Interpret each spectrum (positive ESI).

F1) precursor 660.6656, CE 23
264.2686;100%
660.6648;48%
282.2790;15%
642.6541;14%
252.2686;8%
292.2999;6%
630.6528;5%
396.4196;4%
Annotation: The ion is C44H86NO2+. Likely class: Sphingolipids. Retention time: 9.8 min.
Fragment ions: 252.2686 C17H34N+; 264.2686 C18H34N+; 282.2790 C18H36NO+; 292.2999 C20H38N+; 630.6528 C43H84NO+ (CH2O lost); 642.6541 C44H84NO+ (H2O lost); 660.6648 precursor

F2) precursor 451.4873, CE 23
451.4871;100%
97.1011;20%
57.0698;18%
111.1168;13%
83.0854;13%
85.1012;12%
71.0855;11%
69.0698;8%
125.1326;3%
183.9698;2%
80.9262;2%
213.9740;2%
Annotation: Likely formula C31H62O ([M+H]+, ion C31H63O+). Retention time: 9.9 min.
Fragment ions: 57.0698 C4H9+; 69.0698 C5H9+; 71.0855 C5H11+; 83.0854 C6H11+; 85.1012 C6H13+; 97.1011 C7H13+; 111.1168 C8H15+; 125.1326 C9H17+; 451.4871 precursor
Chance of each structure for C31H62O [M+H]+: hentriacontan-6-one, CCCCCCCCCCCCCCCCCCCCCCCCCC(=O)CCCCC: 6%; hentriacontan-8-one, CCCCCCCCCCCCCCCCCCCCCCCC(=O)CCCCCCC: 5%; not listed: 89%

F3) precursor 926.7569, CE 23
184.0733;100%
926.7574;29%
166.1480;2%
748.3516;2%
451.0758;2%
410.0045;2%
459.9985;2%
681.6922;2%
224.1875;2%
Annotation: Fragments are those of a phosphatidylcholine. Mass fits PC 46:2, C54H104NO8P, as [M+H]+. Retention time: 10.0 min.
Fragment ions: 184.0733 C5H15NO4P+; 926.7574 precursor

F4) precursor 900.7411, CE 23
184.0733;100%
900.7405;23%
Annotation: PC 44:1, C52H102NO8P, [M+H]+; phosphatidylcholine by its class-specific fragments. Sum composition; the individual chains are not resolved. Retention time: 10.0 min.
Fragment ions: 184.0733 C5H15NO4P+; 900.7405 precursor

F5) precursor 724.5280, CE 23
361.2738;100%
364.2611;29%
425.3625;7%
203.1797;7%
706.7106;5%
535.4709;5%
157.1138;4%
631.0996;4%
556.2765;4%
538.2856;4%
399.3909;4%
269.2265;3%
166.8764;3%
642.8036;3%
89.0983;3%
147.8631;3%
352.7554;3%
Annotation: The ion is C41H75NO7P+. Likely class: Glycerophospholipids. Retention time: 10.1 min.
Fragment ions: 203.1797 C15H23+; 361.2738 C23H37O3+; 364.2611 C18H39NO4P+; 425.3625 C26H49O4+; 535.4709 C34H63O4+

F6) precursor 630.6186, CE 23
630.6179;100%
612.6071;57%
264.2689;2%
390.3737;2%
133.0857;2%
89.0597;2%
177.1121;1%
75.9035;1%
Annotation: The ion is C42H80NO2+. Retention time: 10.2 min.
Fragment ions: 264.2689 C18H34N+; 612.6071 C42H78NO+ (H2O lost); 630.6179 precursor

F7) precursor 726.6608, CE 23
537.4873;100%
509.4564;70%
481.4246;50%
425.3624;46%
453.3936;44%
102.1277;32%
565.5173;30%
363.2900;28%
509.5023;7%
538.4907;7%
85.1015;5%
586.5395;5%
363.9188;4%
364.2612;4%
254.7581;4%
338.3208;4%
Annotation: The ion is C44H88NO6+. Likely class: Glycerolipids. Retention time: 10.3 min.
Fragment ions: 85.1015 C6H13+; 363.2900 C23H39O3+; 425.3624 C26H49O4+; 453.3936 C28H53O4+; 481.4246 C30H57O4+; 509.4564 C32H61O4+; 537.4873 C34H65O4+; 565.5173 C36H69O4+; 586.5395 C35H72NO5+

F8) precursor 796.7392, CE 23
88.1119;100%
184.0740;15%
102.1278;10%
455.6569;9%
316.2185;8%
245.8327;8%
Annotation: The ion is C49H98NO6+. Retention time: 10.3 min.

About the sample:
Organism: Homo sapiens
Instrument: Thermo Orbitrap Exploris 240
Study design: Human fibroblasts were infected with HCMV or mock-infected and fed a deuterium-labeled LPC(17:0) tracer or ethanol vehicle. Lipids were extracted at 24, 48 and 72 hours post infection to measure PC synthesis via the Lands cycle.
Strain: HFF-hTERT fibroblasts
Time: 72 hours post infection
Treatment: mock infection
Material: cultured fibroblast cells
This injection: infection status: Uninfected
Title: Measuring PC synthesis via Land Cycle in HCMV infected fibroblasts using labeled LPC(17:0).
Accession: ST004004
